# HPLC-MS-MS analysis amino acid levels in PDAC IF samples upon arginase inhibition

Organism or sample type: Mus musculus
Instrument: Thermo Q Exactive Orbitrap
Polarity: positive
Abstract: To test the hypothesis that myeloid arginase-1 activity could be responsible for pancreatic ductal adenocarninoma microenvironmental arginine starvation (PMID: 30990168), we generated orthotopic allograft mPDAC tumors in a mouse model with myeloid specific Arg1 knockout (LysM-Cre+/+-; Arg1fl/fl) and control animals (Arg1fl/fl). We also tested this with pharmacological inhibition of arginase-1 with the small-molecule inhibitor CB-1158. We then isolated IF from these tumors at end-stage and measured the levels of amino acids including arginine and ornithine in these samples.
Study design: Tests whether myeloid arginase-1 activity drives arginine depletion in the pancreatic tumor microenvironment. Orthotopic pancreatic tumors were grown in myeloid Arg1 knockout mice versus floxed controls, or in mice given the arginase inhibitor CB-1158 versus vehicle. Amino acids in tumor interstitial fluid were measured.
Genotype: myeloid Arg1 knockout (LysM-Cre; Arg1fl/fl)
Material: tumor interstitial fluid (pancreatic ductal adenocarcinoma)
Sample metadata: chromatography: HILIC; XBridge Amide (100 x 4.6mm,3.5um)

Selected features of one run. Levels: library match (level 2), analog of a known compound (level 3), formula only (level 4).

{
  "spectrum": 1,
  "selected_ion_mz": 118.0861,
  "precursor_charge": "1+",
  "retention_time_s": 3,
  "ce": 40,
  "ms2": [[55.0546, 9.2, "C4H7+ (CH5NO2 lost)"], [72.0808, 100.0, "C4H10N+ (CH2O2 lost)"], [118.0862, 4.0, "C5H12NO2+ precursor"]]
}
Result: The ion is C5H12NO2+. Confidence 1.00.

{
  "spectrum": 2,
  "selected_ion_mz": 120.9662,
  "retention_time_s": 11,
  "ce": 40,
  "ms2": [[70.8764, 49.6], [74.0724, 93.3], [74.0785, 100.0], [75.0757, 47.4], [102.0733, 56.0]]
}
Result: Not annotated.

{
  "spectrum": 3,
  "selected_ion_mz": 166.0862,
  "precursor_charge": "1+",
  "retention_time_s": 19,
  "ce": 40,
  "ms2": [[50.9032, 6.1], [55.9884, 5.3], [120.0199, 10.1, "C7H4O2+•"], [120.0808, 100.0, "C8H10N+ (CH2O2 lost)"], [124.0871, 20.2], [163.1297, 7.2]]
}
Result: C9H12NO2+; most likely C9H11NO2 as [M+H]+. No structure assigned. Confidence 0.95.
Possible structures for C9H11NO2 [M+H]+ (probability): Phenylalanine, NC(Cc1ccccc1)C(=O)O: 30% | other: 70%

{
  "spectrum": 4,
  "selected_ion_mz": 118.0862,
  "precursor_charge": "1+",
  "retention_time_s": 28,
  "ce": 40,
  "ms2": [[55.0546, 11.7, "C4H7+ (CH5NO2 lost)"], [72.0808, 100.0, "C4H10N+ (CH2O2 lost)"]]
}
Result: The ion is C5H12NO2+. Confidence 1.00.

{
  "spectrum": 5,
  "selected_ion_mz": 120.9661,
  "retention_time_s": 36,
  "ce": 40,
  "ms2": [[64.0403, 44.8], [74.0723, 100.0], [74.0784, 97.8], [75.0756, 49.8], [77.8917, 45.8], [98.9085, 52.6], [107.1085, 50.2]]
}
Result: Unassigned.

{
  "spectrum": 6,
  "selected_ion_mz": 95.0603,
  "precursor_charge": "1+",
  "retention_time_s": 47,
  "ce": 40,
  "ms2": [[54.0342, 100.0, "C3H4N+ (C2H3N lost)"], [88.0013, 5.8], [89.9419, 5.1], [95.0603, 52.5, "C5H7N2+ precursor"]]
}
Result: The ion is C5H7N2+. Confidence 0.98.

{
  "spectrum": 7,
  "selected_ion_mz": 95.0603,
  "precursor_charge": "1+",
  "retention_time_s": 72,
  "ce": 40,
  "ms2": [[54.0342, 100.0, "C3H4N+ (C2H3N lost)"], [62.9112, 5.7], [64.9749, 5.6], [91.0242, 5.4], [95.0603, 73.2, "C5H7N2+ precursor"]]
}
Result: The ion is C5H7N2+. Confidence 0.99.

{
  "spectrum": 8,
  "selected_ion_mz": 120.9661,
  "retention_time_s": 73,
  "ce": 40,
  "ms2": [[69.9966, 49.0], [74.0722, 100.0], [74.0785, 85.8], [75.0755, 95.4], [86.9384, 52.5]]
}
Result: Unknown.

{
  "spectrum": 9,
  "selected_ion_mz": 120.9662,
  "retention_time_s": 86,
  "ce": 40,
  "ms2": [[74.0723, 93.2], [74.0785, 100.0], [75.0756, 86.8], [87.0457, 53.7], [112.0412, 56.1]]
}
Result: Not annotated.

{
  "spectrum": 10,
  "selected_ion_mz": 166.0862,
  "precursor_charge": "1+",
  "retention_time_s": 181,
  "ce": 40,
  "ms2": [[87.0443, 7.8, "C4H7O2+ (C5H5N lost)"], [97.9670, 7.5], [120.0199, 8.4], [120.0809, 100.0, "C8H10N+ (CH2O2 lost)"], [124.0870, 30.0], [147.8674, 7.5]]
}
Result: C9H12NO2+; most likely C9H11NO2 as [M+H]+. No structure assigned. Confidence 0.95.
Possible structures for C9H11NO2 [M+H]+ (probability): Phenylalanine, NC(Cc1ccccc1)C(=O)O: 18% | other: 82%

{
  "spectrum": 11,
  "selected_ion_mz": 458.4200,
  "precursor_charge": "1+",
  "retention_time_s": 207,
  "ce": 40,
  "ms2": [[57.0702, 28.1, "C4H9+"], [59.0494, 10.6, "C3H7O+"], [69.0700, 9.0, "C5H9+"], [71.0856, 26.2, "C5H11+"], [81.0699, 15.3, "C6H9+"], [85.1012, 18.5, "C6H13+"], [95.0855, 15.7, "C7H11+"], [98.0964, 73.3, "C6H12N+"], [114.0913, 14.1, "C6H12NO+"], [116.1070, 23.7, "C6H14NO+"], [138.1278, 8.7, "C9H16N+"], [156.1382, 63.2, "C9H18NO+"], [174.1488, 100.0, "C9H20NO2+"], [325.3097, 25.4, "C21H41O2+"]]
}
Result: The ion is C27H56NO4+. Confidence 0.97.

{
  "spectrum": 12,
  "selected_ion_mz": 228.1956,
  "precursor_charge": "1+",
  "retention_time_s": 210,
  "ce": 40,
  "ms2": [[55.0545, 20.4, "C4H7+"], [67.0544, 35.3, "C5H7+"], [69.0700, 19.5, "C5H9+"], [81.0699, 47.0, "C6H9+"], [83.0855, 35.8, "C6H11+"], [93.0699, 10.9, "C7H9+"], [95.0855, 100.0, "C7H11+"], [97.1012, 17.2, "C7H13+"], [107.0853, 5.6, "C8H11+"], [109.1012, 48.7, "C8H13+"], [119.0857, 9.1, "C9H11+"], [123.1165, 6.2, "C9H15+"], [133.1012, 9.9, "C10H13+ (C3H13NO2 lost)"], [175.1483, 6.8, "C13H19+ (2 H2O + NH3 lost)"]]
}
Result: The ion is C13H26NO2+. Confidence 1.00.

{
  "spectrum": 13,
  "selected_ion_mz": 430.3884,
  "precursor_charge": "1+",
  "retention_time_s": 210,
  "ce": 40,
  "ms2": [[57.0702, 23.0, "C4H9+"], [71.0856, 20.4, "C5H11+"], [81.0699, 10.5, "C6H9+"], [83.0856, 7.3, "C6H11+"], [85.1011, 14.7, "C6H13+"], [95.0855, 11.6, "C7H11+"], [98.0964, 34.7, "C6H12N+"], [116.1069, 11.5, "C6H14NO+"], [156.1383, 31.3, "C9H18NO+"], [164.0831, 42.8], [165.0910, 100.0, "C10H13O2+"], [174.1488, 42.6, "C9H20NO2+"], [205.1223, 11.9], [297.2784, 19.3, "C19H37O2+"]]
}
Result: The ion is C25H52NO4+. Class: Fatty Acyls. Confidence 0.99.

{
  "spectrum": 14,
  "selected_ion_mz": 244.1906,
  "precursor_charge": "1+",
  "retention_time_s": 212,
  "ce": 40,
  "ms2": [[55.0546, 53.8, "C4H7+"], [57.0701, 20.9, "C4H9+"], [67.0543, 42.7, "C5H7+"], [69.0700, 69.0, "C5H9+"], [79.0542, 32.1, "C6H7+"], [81.0699, 85.8, "C6H9+"], [83.0855, 100.0, "C6H11+"], [93.0699, 37.7, "C7H9+"], [95.0855, 63.4, "C7H11+"], [97.1012, 75.1, "C7H13+"], [107.0855, 44.4, "C8H11+"], [121.1011, 39.7, "C9H13+"], [131.0854, 22.7, "C10H11+"], [163.1481, 28.3, "C12H19+ (CH7NO3 lost)"]]
}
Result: The ion is C13H26NO3+. Confidence 1.00.

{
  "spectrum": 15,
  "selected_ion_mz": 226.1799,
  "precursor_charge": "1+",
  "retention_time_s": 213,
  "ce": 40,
  "ms2": [[55.0546, 18.6], [67.0544, 45.8], [69.0700, 21.6], [79.0542, 33.4, "C6H7+"], [81.0699, 100.0, "C6H9+"], [83.0855, 35.6, "C6H11+"], [91.0544, 16.3, "C7H7+"], [93.0699, 47.6, "C7H9+"], [95.0855, 93.1, "C7H11+"], [107.0855, 61.3, "C8H11+"], [121.1011, 24.7, "C9H13+"], [131.0856, 55.3, "C10H11+ (C3H13NO2 lost)"], [147.1168, 17.7, "C11H15+ (C2H9NO2 lost)"], [173.1329, 30.2, "C13H17+ (2 H2O + NH3 lost)"]]
}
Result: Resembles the [M+H-H2O]+ spectrum of Brassylic acid (O=C(O)CCCCCCCCCCCC(=O)O, m/z 227.1642); the precursor differs by +HN -O. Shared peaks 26, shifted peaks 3. Ion formula C13H24NO2+. The scaffold is a hypothesis.

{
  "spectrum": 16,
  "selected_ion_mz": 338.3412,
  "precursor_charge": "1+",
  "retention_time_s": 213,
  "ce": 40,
  "ms2": [[55.0545, 35.7, "C4H7+"], [57.0702, 67.9, "C4H9+"], [69.0700, 92.3, "C5H9+"], [71.0856, 49.3, "C5H11+"], [81.0699, 50.3, "C6H9+"], [83.0856, 100.0, "C6H11+"], [95.0856, 51.6, "C7H11+"], [97.0648, 22.4, "C6H9O+"], [97.1012, 66.7, "C7H13+"], [100.0757, 24.8, "C5H10NO+"], [107.0858, 26.2, "C8H11+"], [111.1168, 28.9, "C8H15+"], [121.1013, 34.1, "C9H13+"], [135.1169, 31.4, "C10H15+"]]
}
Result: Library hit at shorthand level: FA 22:1 amide | C22H43NO | [M+H]+.

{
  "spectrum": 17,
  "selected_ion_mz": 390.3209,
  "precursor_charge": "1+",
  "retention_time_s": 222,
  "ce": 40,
  "ms2": [[57.0703, 52.1, "C4H9+"], [67.0544, 38.1, "C5H7+"], [69.0700, 58.5, "C5H9+"], [71.0856, 67.3, "C5H11+"], [81.0699, 81.7, "C6H9+"], [83.0855, 70.9, "C6H11+"], [85.1012, 57.6, "C6H13+"], [95.0855, 100.0, "C7H11+"], [97.1012, 55.7, "C7H13+"], [99.0805, 21.4, "C6H11O+"], [109.1011, 50.0, "C8H13+"], [113.0960, 26.9, "C7H13O+"], [123.1170, 30.5, "C9H15+"], [155.1432, 39.7, "C10H19O+"]]
}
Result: The ion is C21H44NO5+. Confidence 0.99.

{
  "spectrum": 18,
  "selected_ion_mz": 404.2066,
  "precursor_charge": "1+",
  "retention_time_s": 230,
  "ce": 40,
  "ms2": [[57.0702, 4.3, "C4H9+"], [69.0336, 18.7, "C4H5O+"], [71.0491, 7.2, "C4H7O+"], [83.0491, 14.3, "C5H7O+"], [85.0284, 6.0, "C4H5O2+"], [93.0700, 14.5, "C7H9+"], [105.0699, 100.0, "C8H9+"], [111.0439, 5.4, "C6H7O2+"], [121.0648, 54.3, "C8H9O+"], [129.0548, 6.6, "C6H9O3+"], [175.0156, 34.6], [275.0677, 7.3], [331.1303, 20.0]]
}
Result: C22H30NO6+; most likely C22H26O6 as [M+NH4]+. No structure assigned. Confidence 0.94.
Possible structures for C22H26O6 [M+NH4]+ (probability): Cc1ccc(C2OC3COC(c4ccc(C)cc4)OC3C(C(O)CO)O2)cc1: 47% | Cc1ccc(C2OCC(C(O)C(O)C3COC(c4ccc(C)cc4)O3)O2)cc1: 9% | Cc1ccccc1C1OC2COC(c3ccccc3C)OC2C(C(O)CO)O1: 4% | Cc1ccc(C2OCC(C3OC(c4ccc(C)cc4)OC3C(O)CO)O2)cc1: 3% | other: 37%

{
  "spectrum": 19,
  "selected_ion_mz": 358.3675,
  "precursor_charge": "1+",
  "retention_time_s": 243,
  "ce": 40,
  "ms2": [[57.0702, 7.8, "C4H9+"], [70.0652, 12.7], [71.0856, 4.9, "C5H11+"], [85.1012, 3.2, "C6H13+"], [88.0757, 28.4], [102.0914, 8.7], [106.0863, 21.0], [314.3420, 2.3, "C20H44NO+ (C2H4O lost)"], [340.3572, 21.7, "C22H46NO+ (H2O lost)"], [358.3678, 100.0, "C22H48NO2+ precursor"]]
}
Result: The ion is C22H48NO2+. Confidence 1.00.

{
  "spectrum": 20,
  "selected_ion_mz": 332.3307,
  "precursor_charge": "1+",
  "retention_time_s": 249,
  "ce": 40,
  "ms2": [[58.0654, 35.6, "C3H8N+"], [91.0542, 100.0, "C7H7+"], [119.0855, 4.9, "C9H11+"], [240.2686, 41.5, "C16H34N+ (C7H8 lost)"], [332.3310, 19.3, "C23H42N+ precursor"]]
}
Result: The ion is C23H42N+. Confidence 1.00.

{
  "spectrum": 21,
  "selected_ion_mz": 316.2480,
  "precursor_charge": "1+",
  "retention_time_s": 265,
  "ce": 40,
  "ms2": [[60.0809, 8.1, "C3H10N+"], [69.0335, 4.7], [85.0284, 100.0, "C4H5O2+"]]
}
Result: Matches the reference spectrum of CAR 10:0: C17H33NO4, ion [M+H]+.

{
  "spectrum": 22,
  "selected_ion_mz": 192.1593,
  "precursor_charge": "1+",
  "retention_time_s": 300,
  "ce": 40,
  "ms2": [[55.0546, 5.0], [56.0497, 4.2], [59.0495, 12.9, "C3H7O+"], [69.0698, 4.5], [81.0699, 8.2, "C6H9+"], [98.0965, 63.1, "C6H12N+ (C3H10O3 lost)"], [114.0916, 5.5, "C6H12NO+ (C3H10O2 lost)"], [116.1072, 19.1, "C6H14NO+ (C3H8O2 lost)"], [138.1281, 5.7, "C9H16N+ (3 H2O lost)"], [156.1385, 34.7, "C9H18NO+ (2 H2O lost)"], [174.1490, 100.0, "C9H20NO2+ (H2O lost)"], [192.1595, 44.3, "C9H22NO3+ precursor"]]
}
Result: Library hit: Triisopropanolamine; C9H21NO3; [M+H]+; CC(O)CN(CC(C)O)CC(C)O.

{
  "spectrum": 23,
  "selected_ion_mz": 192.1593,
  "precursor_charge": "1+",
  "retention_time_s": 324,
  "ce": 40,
  "ms2": [[59.0494, 12.8, "C3H7O+"], [81.0697, 5.5, "C6H9+"], [98.0965, 62.3, "C6H12N+ (C3H10O3 lost)"], [114.0915, 7.0, "C6H12NO+ (C3H10O2 lost)"], [116.1071, 21.1, "C6H14NO+ (C3H8O2 lost)"], [138.1279, 4.6, "C9H16N+ (3 H2O lost)"], [156.1383, 32.9, "C9H18NO+ (2 H2O lost)"], [174.1489, 100.0, "C9H20NO2+ (H2O lost)"], [192.1596, 45.3, "C9H22NO3+ precursor"]]
}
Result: Neutral formula C9H21NO3 ([M+H]+); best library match Triisopropanolamine, SMILES CC(O)CN(CC(C)O)CC(C)O.

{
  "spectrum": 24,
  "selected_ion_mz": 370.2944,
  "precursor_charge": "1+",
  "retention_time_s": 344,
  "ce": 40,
  "ms2": [[60.0811, 9.5, "C3H10N+"], [85.0285, 100.0, "C4H5O2+"]]
}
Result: The ion is C21H40NO4+. Confidence 1.00.

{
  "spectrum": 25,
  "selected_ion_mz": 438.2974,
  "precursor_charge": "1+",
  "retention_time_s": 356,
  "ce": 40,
  "ms2": [[55.0547, 4.9], [57.0702, 4.5], [58.0654, 4.7], [69.0700, 7.7], [81.0699, 4.5, "C6H9+"], [83.0856, 5.9, "C6H11+"], [84.0808, 24.6, "C5H10N+"], [85.0283, 4.4], [95.0854, 4.6, "C7H11+"], [97.1014, 4.8, "C7H13+"], [98.9842, 5.6, "H4O4P+"], [155.0102, 9.4, "C3H8O5P+"], [266.2844, 100.0, "C18H36N+"], [284.2949, 29.7, "C18H38NO+"]]
}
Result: Level 3: C21H44NO6P | [M+H]+ | LPE O-16:1 or isomer. The chain is known only by its carbons and double bonds.

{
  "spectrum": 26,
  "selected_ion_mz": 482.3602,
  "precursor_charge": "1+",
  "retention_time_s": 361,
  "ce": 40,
  "ms2": [[60.0811, 9.0, "C3H10N+"], [86.0965, 23.8, "C5H12N+"], [104.1070, 100.0, "C5H14NO+"], [124.9999, 13.2, "C2H6O4P+"], [184.0734, 28.2, "C5H15NO4P+"]]
}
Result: [M+H]+ of LPC O-16:0, C24H52NO6P; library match, given at the level the spectrum supports. Branching and the place of the chain on the backbone are not determined.

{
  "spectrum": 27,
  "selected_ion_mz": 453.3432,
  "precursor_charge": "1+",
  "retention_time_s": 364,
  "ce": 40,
  "ms2": [[83.0855, 8.0, "C6H11+"], [100.1121, 100.0, "C6H14N+"], [111.0441, 6.3, "C6H7O2+"], [127.0864, 5.7, "C6H11N2O+"], [128.0707, 10.4, "C6H10NO2+"], [139.0865, 9.6, "C7H11N2O+"], [182.1540, 31.0, "C11H20NO+"], [209.1649, 68.6, "C12H21N2O+"], [210.1489, 71.0, "C12H20NO2+"], [226.1911, 18.7, "C12H24N3O+"], [227.1752, 5.4, "C12H23N2O2+"], [326.2800, 11.1, "C18H36N3O2+"], [336.2277, 7.2, "C18H30N3O3+"], [453.3441, 12.5, "C24H45N4O4+ precursor"]]
}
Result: The ion is C24H45N4O4+. Class: Lactams. Confidence 0.99.

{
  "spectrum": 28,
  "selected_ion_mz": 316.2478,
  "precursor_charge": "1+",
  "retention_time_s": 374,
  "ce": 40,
  "ms2": [[60.0811, 7.3, "C3H10N+"], [85.0284, 100.0, "C4H5O2+"]]
}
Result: CAR 10:0, C17H33NO4, [M+H]+ (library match). The spectrum gives chain length, not branching or attachment site.

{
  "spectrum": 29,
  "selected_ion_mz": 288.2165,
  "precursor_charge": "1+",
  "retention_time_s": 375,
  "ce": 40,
  "ms2": [[59.0607, 58.3], [60.0811, 8.2, "C3H10N+"], [85.0285, 100.0, "C4H5O2+"], [270.2441, 5.0]]
}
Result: The ion is C15H30NO4+. Class: Fatty Acyls. Confidence 1.00.

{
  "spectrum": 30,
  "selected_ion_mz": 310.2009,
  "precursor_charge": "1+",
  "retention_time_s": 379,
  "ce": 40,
  "ms2": [[60.0811, 4.5, "C3H10N+"], [79.0542, 4.5, "C6H7+"], [85.0284, 100.0, "C4H5O2+"], [93.0699, 6.2, "C7H9+"], [121.1012, 4.7, "C9H13+"]]
}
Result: The ion is C17H28NO4+. Confidence 0.94.

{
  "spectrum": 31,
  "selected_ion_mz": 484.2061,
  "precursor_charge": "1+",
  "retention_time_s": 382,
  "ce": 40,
  "ms2": [[55.0546, 6.1, "C4H7+"], [57.0702, 20.5, "C4H9+"], [73.0648, 8.4, "C4H9O+"], [89.0597, 100.0, "C4H9O2+"], [98.9842, 5.7, "H4O4P+"], [101.0961, 12.1, "C6H13O+"], [124.9999, 12.7, "C2H6O4P+"], [145.1222, 10.1, "C8H17O2+"], [169.0263, 5.2, "C4H10O5P+"], [178.9504, 5.2]]
}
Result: C16H40NO11P2+; most likely C16H36O11P2 as [M+NH4]+. No structure assigned. Confidence 0.93.
Possible structures for C16H36O11P2 [M+NH4]+ (probability): CCCCOCCOCCOP(=O)(O)OP(=O)(O)OCCOCCOCCCC (in silico): 21% | other: 79%

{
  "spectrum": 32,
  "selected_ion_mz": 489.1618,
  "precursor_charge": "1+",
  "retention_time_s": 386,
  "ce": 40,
  "ms2": [[89.0597, 9.6, "C4H9O2+"], [185.1148, 55.6, "C8H18NaO3+"], [265.0814, 100.0, "C8H19NaO6P+"], [283.0790, 6.9]]
}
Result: C16H36NaO11P2+; most likely C16H36O11P2 as [M+Na]+. No structure assigned. Confidence 0.95.
Possible structures for C16H36O11P2 [M+Na]+ (probability): CCCCOCCOCCOP(=O)(O)OP(=O)(O)OCCOCCOCCCC (in silico): 21% | other: 79%

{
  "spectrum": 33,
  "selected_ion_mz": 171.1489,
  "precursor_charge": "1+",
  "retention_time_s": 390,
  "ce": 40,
  "ms2": [[55.0545, 7.9, "C4H7+"], [58.0655, 100.0, "C3H8N+"], [82.0651, 4.8, "C5H8N+ (C4H11NO lost)"], [96.0808, 18.6, "C6H10N+ (C3H9NO lost)"], [113.1072, 6.2, "C6H13N2+ (C3H6O lost)"], [114.0913, 5.0, "C6H12NO+ (C3H7N lost)"], [153.1385, 6.1, "C9H17N2+ (H2O lost)"], [154.1229, 17.8, "C9H16NO+ (NH3 lost)"], [171.1493, 47.3, "C9H19N2O+ precursor"]]
}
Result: C9H19N2O+; most likely C9H18N2O as [M+H]+. No structure assigned. Confidence 0.98.
Possible structures for C9H18N2O [M+H]+ (probability): CC1(C)CC(=NO)CC(C)(C)N1: 38% | other: 62%
